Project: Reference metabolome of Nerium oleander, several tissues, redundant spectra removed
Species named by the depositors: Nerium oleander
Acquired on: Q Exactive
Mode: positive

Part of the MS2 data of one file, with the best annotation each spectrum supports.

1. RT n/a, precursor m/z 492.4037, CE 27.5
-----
> 55.0550 | 33 C4H7+
> 81.0703 | 13 C6H9+
> 83.0859 | 100 C6H11+
> 93.0702 | 13 C7H9+
> 95.0857 | 16 C7H11+
> 105.0700 | 13 C8H9+
> 107.0857 | 22 C8H11+
> 109.1012 | 20 C8H13+
> 119.0854 | 19 C9H11+
> 121.1011 | 13 C9H13+
> 133.1006 | 13 C10H13+
> 135.1166 | 12 C10H15+
> 145.1009 | 12 C11H13+
> 147.1165 | 11 C11H15+
-----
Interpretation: Likely formula C30H50O4 ([M+NH4]+, ion C30H54NO4+).

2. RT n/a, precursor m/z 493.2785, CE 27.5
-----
> 55.0550 | 49 C4H7+
> 67.0548 | 45 C5H7+
> 79.0546 | 52 C6H7+
> 81.0339 | 73 C5H5O+
> 81.0702 | 53 C6H9+
> 83.0859 | 32 C6H11+
> 85.0287 | 35 C4H5O2+
> 91.0545 | 43 C7H7+
> 93.0702 | 44 C7H9+
> 95.0495 | 34 C6H7O+
> 105.0700 | 38 C8H9+
> 119.0854 | 33 C9H11+
> 193.1216 | 28 C12H17O2+
> 493.2780 | 100 precursor
-----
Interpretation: Ion formula probably C27H41O8+.

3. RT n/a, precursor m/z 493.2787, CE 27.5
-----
> 55.0550 | 33 C4H7+
> 67.0548 | 42 C5H7+
> 79.0546 | 40 C6H7+
> 81.0339 | 29 C5H5O+
> 81.0703 | 100 C6H9+
> 91.0545 | 45 C7H7+
> 93.0701 | 47 C7H9+
> 105.0700 | 54 C8H9+
> 107.0855 | 40 C8H11+
> 119.0853 | 53 C9H11+
> 121.1011 | 35 C9H13+
> 147.1165 | 56 C11H15+
> 267.1574 | 37
> 493.2781 | 75 precursor
-----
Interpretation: Ion formula probably C27H41O8+.

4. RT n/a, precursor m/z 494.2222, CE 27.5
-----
> 57.0342 | 18 C3H5O+
> 61.0290 | 5 C2H5O2+
> 69.0340 | 16 C4H5O+
> 73.0289 | 36 C3H5O2+
> 85.0287 | 27 C4H5O2+
> 97.0286 | 24 C5H5O2+
> 105.0699 | 20 C8H9+
> 115.0389 | 12 C5H7O3+
> 127.0387 | 6 C6H7O3+
> 133.0644 | 41 C9H9O+
> 137.0593 | 100 C8H9O2+
> 151.0751 | 6 C9H11O2+
> 165.0905 | 25 C10H13O2+
> 183.1010 | 38 C10H15O3+
-----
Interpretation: Likely formula C21H32O12 ([M+NH4]+, ion C21H36NO12+).
Structure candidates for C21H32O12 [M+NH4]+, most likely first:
  COc1cc(CCCO)ccc1OC1OC(COC2OCC(O)C(O)C2O)C(O)C(O)C1O (in silico) 0.17
  something else 0.83

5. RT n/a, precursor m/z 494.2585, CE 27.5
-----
> 69.0705 | 34 C5H9+
> 81.0703 | 25 C6H9+
> 85.0288 | 34 C4H5O2+
> 93.0702 | 29 C7H9+
> 95.0857 | 45 C7H11+
> 107.0856 | 43 C8H11+
> 109.1013 | 50 C8H13+
> 119.0854 | 37 C9H11+
> 121.1011 | 22 C9H13+
> 133.1009 | 58 C10H13+
> 135.1164 | 63 C10H15+
> 175.1476 | 73 C13H19+
> 193.1582 | 73 C13H21O+
> 211.1686 | 100 C13H23O2+
-----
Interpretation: Likely formula C22H36O11 ([M+NH4]+, ion C22H40NO11+).

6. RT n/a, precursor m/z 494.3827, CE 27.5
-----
> 81.0703 | 25 C6H9+
> 93.0701 | 28 C7H9+
> 95.0858 | 45 C7H11+
> 105.0701 | 38 C8H9+
> 107.0856 | 43 C8H11+
> 119.0855 | 57 C9H11+
> 121.1010 | 32 C9H13+
> 131.0852 | 35 C10H11+
> 133.1009 | 29 C10H13+
> 145.1010 | 31 C11H13+
> 147.1163 | 25 C11H15+
> 159.1166 | 35 C12H15+
> 187.1477 | 34 C14H19+
> 459.3454 | 100 C29H47O4+ loss of H2O + NH3
-----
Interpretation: Likely formula C29H48O5 ([M+NH4]+, ion C29H52NO5+).

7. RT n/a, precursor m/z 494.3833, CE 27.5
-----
> 81.0702 | 34 C6H9+
> 93.0701 | 37 C7H9+
> 95.0857 | 42 C7H11+
> 105.0700 | 36 C8H9+
> 107.0855 | 47 C8H11+
> 119.0855 | 48 C9H11+
> 121.1012 | 31 C9H13+
> 131.0851 | 28 C10H11+
> 133.1010 | 34 C10H13+
> 145.1011 | 30 C11H13+
> 159.1168 | 31 C12H15+
> 187.1476 | 37 C14H19+
> 441.3366 | 29 C29H45O3+ loss of 2 H2O + NH3
> 459.3457 | 100 C29H47O4+ loss of H2O + NH3
-----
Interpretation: Likely formula C29H48O5 ([M+NH4]+, ion C29H52NO5+).

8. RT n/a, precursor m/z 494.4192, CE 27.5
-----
> 67.0548 | 20 C5H7+
> 69.0704 | 17 C5H9+
> 81.0703 | 25 C6H9+
> 93.0701 | 18 C7H9+
> 95.0857 | 34 C7H11+
> 107.0856 | 34 C8H11+
> 109.1012 | 100 C8H13+
> 119.0853 | 25 C9H11+
> 121.1010 | 29 C9H13+
> 133.1008 | 17 C10H13+
> 135.1164 | 23 C10H15+
> 161.1320 | 15 C12H17+
> 341.2827 | 19
> 441.3726 | 48 C30H49O2+ loss of 2 H2O + NH3
-----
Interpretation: Likely formula C30H52O4 ([M+NH4]+, ion C30H56NO4+). Class: Prenol lipids.

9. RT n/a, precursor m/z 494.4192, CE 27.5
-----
> 67.0548 | 36 C5H7+
> 81.0702 | 29 C6H9+
> 83.0859 | 18 C6H11+
> 93.0701 | 20 C7H9+
> 95.0857 | 32 C7H11+
> 107.0855 | 35 C8H11+
> 109.1012 | 100 C8H13+
> 119.0854 | 22 C9H11+
> 121.1010 | 26 C9H13+
> 135.1164 | 28 C10H15+
> 161.1319 | 24 C12H17+
> 189.1632 | 18 C14H21+
> 329.2822 | 28
> 423.3608 | 25 C30H47O+ loss of H9NO3
-----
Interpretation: Likely formula C30H52O4 ([M+NH4]+, ion C30H56NO4+). Class: Prenol lipids.

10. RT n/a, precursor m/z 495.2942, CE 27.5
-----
> 67.0549 | 46 C5H7+
> 79.0546 | 34 C6H7+
> 81.0339 | 62 C5H5O+
> 81.0703 | 100 C6H9+
> 83.0859 | 28 C6H11+
> 91.0545 | 41 C7H7+
> 93.0701 | 33 C7H9+
> 95.0857 | 28 C7H11+
> 105.0700 | 51 C8H9+
> 119.0854 | 46 C9H11+
> 121.1009 | 30 C9H13+
> 147.1164 | 50 C11H15+
> 267.1582 | 61 C15H23O4+
> 495.2978 | 44 precursor
-----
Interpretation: Ion formula probably C27H43O8+.

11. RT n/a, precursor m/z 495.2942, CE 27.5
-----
> 67.0548 | 49 C5H7+
> 79.0546 | 51 C6H7+
> 81.0339 | 100 C5H5O+
> 81.0703 | 69 C6H9+
> 83.0859 | 38 C6H11+
> 85.0288 | 53 C4H5O2+
> 91.0545 | 69 C7H7+
> 93.0701 | 42 C7H9+
> 95.0493 | 46 C6H7O+
> 105.0701 | 58 C8H9+
> 119.0854 | 41 C9H11+
> 193.1213 | 44 C12H17O2+
> 211.1323 | 48 C12H19O3+
> 495.2944 | 73 precursor
-----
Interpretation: Ion formula probably C27H43O8+.

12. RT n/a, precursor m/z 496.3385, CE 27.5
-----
> 57.0705 | 5 C4H9+
> 60.0814 | 22 C3H10N+
> 71.0734 | 9
> 71.0861 | 5 C5H11+
> 86.0968 | 70 C5H12N+
> 98.9844 | 5 H4O4P+
> 104.1071 | 100 C5H14NO+
> 124.9996 | 41 C2H6O4P+
> 184.0728 | 98 C5H15NO4P+
> 478.3271 | 7 C24H49NO6P+ loss of H2O
> 496.3383 | 40 precursor
-----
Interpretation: Level 3: LPC 16:0 | C24H50NO7P | [M+H]+. The spectrum gives chain length, not branching or attachment site.

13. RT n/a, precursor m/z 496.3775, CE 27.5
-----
> 81.0704 | 71 C6H9+
> 93.0701 | 52 C7H9+
> 95.0857 | 100 C7H11+
> 105.0700 | 43 C8H9+
> 107.0855 | 79 C8H11+
> 109.1012 | 78 C8H13+
> 119.0855 | 72 C9H11+
> 121.1011 | 74 C9H13+
> 123.1166 | 52 C9H15+
> 133.1007 | 67 C10H13+
> 135.1166 | 48 C10H15+
> 147.1162 | 36 C11H15+
> 201.1641 | 38 C15H21+
> 203.1788 | 48 C15H23+
-----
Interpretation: The ion is C32H50NO3+. Class: Prenol lipids.

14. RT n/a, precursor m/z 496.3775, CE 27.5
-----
> 67.0548 | 43 C5H7+
> 81.0702 | 82 C6H9+
> 93.0701 | 56 C7H9+
> 95.0857 | 100 C7H11+
> 105.0700 | 55 C8H9+
> 107.0857 | 91 C8H11+
> 109.1012 | 65 C8H13+
> 119.0855 | 83 C9H11+
> 121.1009 | 60 C9H13+
> 133.1008 | 57 C10H13+
> 145.1007 | 48 C11H13+
> 163.1476 | 51 C12H19+
> 189.1630 | 44 C14H21+
> 201.1634 | 52 C15H21+
-----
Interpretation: The ion is C32H50NO3+. Class: Prenol lipids.

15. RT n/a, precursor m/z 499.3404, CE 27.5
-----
> 81.0702 | 50 C6H9+
> 95.0857 | 69 C7H11+
> 105.0700 | 49 C8H9+
> 107.0856 | 60 C8H11+
> 109.1014 | 46 C8H13+
> 119.0853 | 100 C9H11+
> 121.1011 | 46 C9H13+
> 133.1010 | 43 C10H13+
> 145.1006 | 98 C11H13+
> 157.1005 | 48 C12H13+
> 159.1161 | 43 C12H15+
> 199.1475 | 80 C15H19+
> 236.1484 | 57
> 253.1778 | 46
-----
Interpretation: The ion is C31H47O5+. Class: Prenol lipids.

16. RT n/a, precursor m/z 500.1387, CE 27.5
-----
> 81.0338 | 4 C5H5O+
> 85.0288 | 4 C4H5O2+
> 93.0337 | 6 C6H5O+
> 111.0440 | 26 C6H7O2+
> 137.0230 | 100 C7H5O3+
> 139.0385 | 56
> 155.0333 | 36 C7H7O4+
> 167.0333 | 30
-----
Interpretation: Level 3: related to the [M+NH4]+ ion of a known compound, COc1cc(C(=O)O)ccc1OC1OC(COC(=O)c2ccc(O)c(O)c2)C(O)C(O)C1O, with +O (+15.9949 Da). (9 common, 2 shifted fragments) Ion C21H26NO13+, neutral C21H22O13. Treat the relationship as a lead only.

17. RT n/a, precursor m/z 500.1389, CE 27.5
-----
> 85.0288 | 6 C4H5O2+
> 137.0230 | 43 C7H5O3+
> 153.0178 | 100 C7H5O4+
> 163.0384 | 7 C9H7O3+
> 165.0178 | 21 C8H5O4+
> 229.0483 | 7
> 247.0585 | 5
> 257.0436 | 16 C14H9O5+
> 274.0467 | 4
> 275.0535 | 13
> 303.0489 | 34 C15H11O7+ loss of C6H15NO6
-----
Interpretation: Likely formula C21H22O13 ([M+NH4]+, ion C21H26NO13+).

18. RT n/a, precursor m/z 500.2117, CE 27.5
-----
> 69.0340 | 16 C4H5O+
> 79.0546 | 16 C6H7+
> 81.0339 | 15 C5H5O+
> 91.0544 | 15 C7H7+
> 93.0700 | 97 C7H9+
> 105.0699 | 13 C8H9+
> 107.0856 | 9 C8H11+
> 119.0854 | 28 C9H11+
> 121.1009 | 100 C9H13+
> 131.0851 | 10 C10H11+
> 149.0957 | 32 C10H13O+
> 167.1061 | 13
> 293.1371 | 9
> 311.1477 | 16
-----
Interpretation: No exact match. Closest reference: Eucalmaidin B, CC(C)(O)C1CC=C(C(=O)OCC2OC(Oc3c(O)cc(C(=O)O)cc3O)C(O)C(O)C2O)CC1 ([M+NH4]+ 516.2076), shifted by -15.9949 (-O). (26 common, 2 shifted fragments) Formula C23H30O11, [M+NH4]+. Probably one oxygen fewer (a deoxy form); the site is not known. The link is tentative.

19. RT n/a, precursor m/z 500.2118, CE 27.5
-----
> 69.0341 | 19 C4H5O+
> 79.0547 | 16 C6H7+
> 81.0339 | 20 C5H5O+
> 85.0287 | 12 C4H5O2+
> 91.0543 | 17 C7H7+
> 93.0701 | 100 C7H9+
> 97.0285 | 10 C5H5O2+
> 105.0698 | 12 C8H9+
> 107.0856 | 13 C8H11+
> 119.0854 | 22 C9H11+
> 121.1011 | 86 C9H13+
> 131.0853 | 10 C10H11+
> 149.0959 | 23 C10H13O+
> 311.1472 | 13
-----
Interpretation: Likely formula C23H30O11 ([M+NH4]+, ion C23H34NO11+). Class: Saccharolipids.

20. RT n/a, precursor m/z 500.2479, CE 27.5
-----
> 69.0339 | 9 C4H5O+
> 71.0496 | 17 C4H7O+
> 81.0702 | 12 C6H9+
> 85.0286 | 13 C4H5O2+
> 93.0701 | 12 C7H9+
> 105.0699 | 69 C8H9+
> 107.0855 | 18 C8H11+
> 119.0853 | 47 C9H11+
> 133.1011 | 9 C10H13+
> 143.0851 | 37 C11H11+
> 145.1007 | 35 C11H13+
> 157.1007 | 37 C12H13+
> 199.1475 | 73 C15H19+
> 217.1580 | 100 C15H21O+
-----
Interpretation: Likely formula C24H34O10 ([M+NH4]+, ion C24H38NO10+).

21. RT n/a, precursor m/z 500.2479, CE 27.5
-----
> 71.0496 | 16 C4H7O+
> 81.0702 | 17 C6H9+
> 93.0700 | 17 C7H9+
> 105.0700 | 69 C8H9+
> 107.0855 | 20 C8H11+
> 119.0854 | 41 C9H11+
> 121.1010 | 12 C9H13+
> 133.1009 | 17 C10H13+
> 143.0851 | 31 C11H11+
> 145.1008 | 25 C11H13+
> 157.1007 | 35 C12H13+
> 159.1161 | 16 C12H15+
> 199.1475 | 64 C15H19+
> 217.1581 | 100 C15H21O+
-----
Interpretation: Likely formula C24H34O10 ([M+NH4]+, ion C24H38NO10+).

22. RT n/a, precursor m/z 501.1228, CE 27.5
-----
> 85.0287 | 12 C4H5O2+
> 147.0436 | 21 C9H7O2+
> 149.0231 | 8 C8H5O3+
> 163.0383 | 15 C9H7O3+
> 177.0182 | 7 C9H5O4+
> 187.0386 | 5 C11H7O3+
> 203.0333 | 100 C11H7O4+
> 205.0489 | 8 C11H9O4+
> 215.0332 | 8 C12H7O4+
> 231.0282 | 14 C12H7O5+
> 261.0384 | 8 C13H9O6+
> 279.0491 | 14 C13H11O7+
> 291.0485 | 11
> 339.0695 | 6 C15H15O9+ loss of C6H10O5
-----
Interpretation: The ion is C21H25O14+.

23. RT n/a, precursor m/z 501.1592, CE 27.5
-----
> 91.0544 | 9 C7H7+
> 119.0490 | 25 C8H7O+
> 135.0437 | 6 C8H7O2+
> 145.0282 | 6 C9H5O2+
> 147.0436 | 100 C9H7O2+
> 163.0383 | 24 C9H7O3+
-----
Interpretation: The ion is C22H29O13+.

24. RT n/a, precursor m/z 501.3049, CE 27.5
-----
> 71.0497 | 38 C4H7O+
> 79.0546 | 31 C6H7+
> 81.0702 | 48 C6H9+
> 85.0651 | 19 C5H9O+
> 93.0701 | 87 C7H9+
> 105.0700 | 27 C8H9+
> 107.0856 | 100 C8H11+
> 119.0854 | 41 C9H11+
> 121.1010 | 85 C9H13+
> 125.0958 | 50 C8H13O+
> 135.1165 | 36 C10H15+
> 143.1063 | 95 C8H15O2+
> 145.1009 | 24 C11H13+
> 163.1111 | 28 C11H15O+
-----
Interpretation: Likely formula C26H44O9 ([M+H]+, ion C26H45O9+).

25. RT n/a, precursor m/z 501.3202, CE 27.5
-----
> 93.0701 | 31 C7H9+
> 105.0700 | 40 C8H9+
> 107.0856 | 100 C8H11+
> 119.0854 | 70 C9H11+
> 121.1010 | 31 C9H13+
> 131.0852 | 29 C10H11+
> 133.1008 | 43 C10H13+
> 145.1008 | 41 C11H13+
> 159.1165 | 29 C12H15+
> 161.1319 | 28 C12H17+
> 175.1476 | 26 C13H19+
> 187.1474 | 29 C14H19+
> 437.3030 | 52 C29H41O3+ loss of CH2O2 + H2O
> 455.3139 | 41
-----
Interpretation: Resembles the [M+H]+ spectrum of ilexgeninA (CC1CCC2(C(=O)O)CCC3(C)C(=CCC4C5(C)CCC(O)C(C)(C(=O)O)C5CCC43C)C2C1(C)O, m/z 503.3367); the precursor differs by -H2. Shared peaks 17, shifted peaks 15. Likely C30H44O6, observed as [M+H]+. The scaffold is a hypothesis.

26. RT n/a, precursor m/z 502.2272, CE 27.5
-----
> 67.0549 | 35 C5H7+
> 69.0342 | 28 C4H5O+
> 81.0339 | 32 C5H5O+
> 81.0703 | 99 C6H9+
> 93.0702 | 56 C7H9+
> 95.0857 | 98 C7H11+
> 97.0286 | 33 C5H5O2+
> 105.0699 | 42 C8H9+
> 107.0857 | 53 C8H11+
> 109.1012 | 37 C8H13+
> 123.1166 | 100 C9H15+
> 133.1007 | 29 C10H13+
> 151.1113 | 45 C10H15O+
> 295.1522 | 38
-----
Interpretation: Likely formula C23H32O11 ([M+NH4]+, ion C23H36NO11+).

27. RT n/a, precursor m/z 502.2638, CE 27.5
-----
> 81.0702 | 69 C6H9+
> 85.0288 | 87 C4H5O2+
> 93.0701 | 71 C7H9+
> 95.0857 | 70 C7H11+
> 105.0183 | 65 C3H5O4+
> 105.0700 | 80 C8H9+
> 107.0856 | 83 C8H11+
> 119.0854 | 70 C9H11+
> 121.1010 | 56 C9H13+
> 127.0386 | 65 C6H7O3+
> 145.1008 | 100 C11H13+
> 159.1163 | 54 C12H15+
> 201.1632 | 77 C15H21+
> 219.1735 | 95 C15H23O+
-----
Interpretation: Likely formula C24H36O10 ([M+NH4]+, ion C24H40NO10+).

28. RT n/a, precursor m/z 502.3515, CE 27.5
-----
> 95.0857 | 62 C7H11+
> 107.0856 | 74 C8H11+
> 119.0854 | 100 C9H11+
> 121.1009 | 57 C9H13+
> 131.0852 | 50 C10H11+
> 133.1008 | 75 C10H13+
> 145.1009 | 100 C11H13+
> 159.1161 | 56 C12H15+
> 173.1321 | 61 C13H17+
> 187.1471 | 83 C14H19+
> 201.1269 | 56 C14H17O+
> 421.3075 | 52
> 439.3202 | 71 C29H43O3+ loss of CH5NO2
> 467.3156 | 83 C30H43O4+ loss of H2O + NH3
-----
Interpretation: Likely formula C30H44O5 ([M+NH4]+, ion C30H48NO5+).

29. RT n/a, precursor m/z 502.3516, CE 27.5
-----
> 95.0858 | 62 C7H11+
> 105.0700 | 53 C8H9+
> 107.0855 | 75 C8H11+
> 119.0855 | 100 C9H11+
> 121.1008 | 56 C9H13+
> 131.0851 | 46 C10H11+
> 133.1008 | 48 C10H13+
> 145.1007 | 54 C11H13+
> 147.1163 | 47 C11H15+
> 157.1008 | 49 C12H13+
> 159.1167 | 54 C12H15+
> 175.1479 | 50 C13H19+
> 421.3084 | 85 C29H41O2+ loss of CH7NO3
> 467.3154 | 68 C30H43O4+ loss of H2O + NH3
-----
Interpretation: Likely formula C30H44O5 ([M+NH4]+, ion C30H48NO5+).

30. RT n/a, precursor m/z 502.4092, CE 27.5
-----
> 55.0548 | 14 C4H7+
> 57.0342 | 24 C3H5O+
> 57.0706 | 42 C4H9+
> 67.0548 | 100 C5H7+
> 71.0861 | 24 C5H11+
> 81.0705 | 22 C6H9+
> 83.0858 | 16 C6H11+
> 85.1014 | 12 C6H13+
> 95.0856 | 15 C7H11+
> 109.1012 | 85 C8H13+
> 173.1166 | 18 C9H17O3+
> 229.1425 | 61 C12H21O4+
> 313.2721 | 63
> 467.3707 | 36
-----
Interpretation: Ion formula probably C28H56NO6+.

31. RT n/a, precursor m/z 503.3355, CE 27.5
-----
> 81.0703 | 57 C6H9+
> 83.0495 | 59 C5H7O+
> 93.0701 | 62 C7H9+
> 95.0858 | 64 C7H11+
> 105.0699 | 100 C8H9+
> 107.0855 | 98 C8H11+
> 119.0855 | 100 C9H11+
> 131.0850 | 54 C10H11+
> 133.1008 | 55 C10H13+
> 145.1007 | 74 C11H13+
> 159.1163 | 70 C12H15+
> 173.1316 | 58 C13H17+
> 201.1268 | 75 C14H17O+
> 467.3147 | 52
-----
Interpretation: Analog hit: Gymnemagenin | CC1(C)CC2C3=CCC4C5(C)CCC(O)C(C)(CO)C5CCC4(C)C3(C)CC(O)C2(CO)C(O)C1O | [M+H]+ | delta -4.0313 | -H4. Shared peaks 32, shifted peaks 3. Formula C30H46O6, [M+H]+. Reads as four fewer hydrogens (two more double bonds or rings). The scaffold is a hypothesis.

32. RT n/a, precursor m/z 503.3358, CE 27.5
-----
> 81.0703 | 52 C6H9+
> 85.0287 | 41
> 93.0701 | 43 C7H9+
> 95.0857 | 52 C7H11+
> 105.0700 | 62 C8H9+
> 107.0856 | 65 C8H11+
> 109.1012 | 62 C8H13+
> 119.0854 | 99 C9H11+
> 121.1011 | 56 C9H13+
> 133.1008 | 73 C10H13+
> 145.1008 | 59 C11H13+
> 187.1476 | 55 C14H19+
> 457.3300 | 44 C29H45O4+ loss of CH2O2
> 503.3351 | 100 precursor
-----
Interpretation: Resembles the [M+H-H2O]+ spectrum of Asiatic Acid (CC1CCC2(C(=O)O)CCC3(C)C(=CCC4C5(C)CC(O)C(O)C(C)(CO)C5CCC43C)C2C1C, m/z 471.3469); the precursor differs by +O2. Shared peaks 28, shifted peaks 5. That gives C30H47O6+. Most simply two more oxygens, position undetermined. The formula is firmer than the structure.

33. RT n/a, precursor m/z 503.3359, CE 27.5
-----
> 105.0700 | 84 C8H9+
> 107.0856 | 46 C8H11+
> 119.0854 | 65 C9H11+
> 121.1011 | 39 C9H13+
> 131.0853 | 52 C10H11+
> 133.1008 | 44 C10H13+
> 145.1009 | 62 C11H13+
> 149.0593 | 63 C9H9O2+
> 173.1319 | 43 C13H17+
> 187.1475 | 64 C14H19+
> 205.1580 | 66 C14H21O+
> 219.1373 | 56 C14H19O2+
> 223.1685 | 57 C14H23O2+
> 457.3300 | 100 C29H45O4+ loss of CH2O2
-----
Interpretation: Level 3: related to the [M+H-H2O]+ ion of Asiatic Acid, CC1CCC2(C(=O)O)CCC3(C)C(=CCC4C5(C)CC(O)C(O)C(C)(CO)C5CCC43C)C2C1C, with +O2 (+31.9898 Da). 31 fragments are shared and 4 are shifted. Ion formula C30H47O6+. The scaffold is a hypothesis.
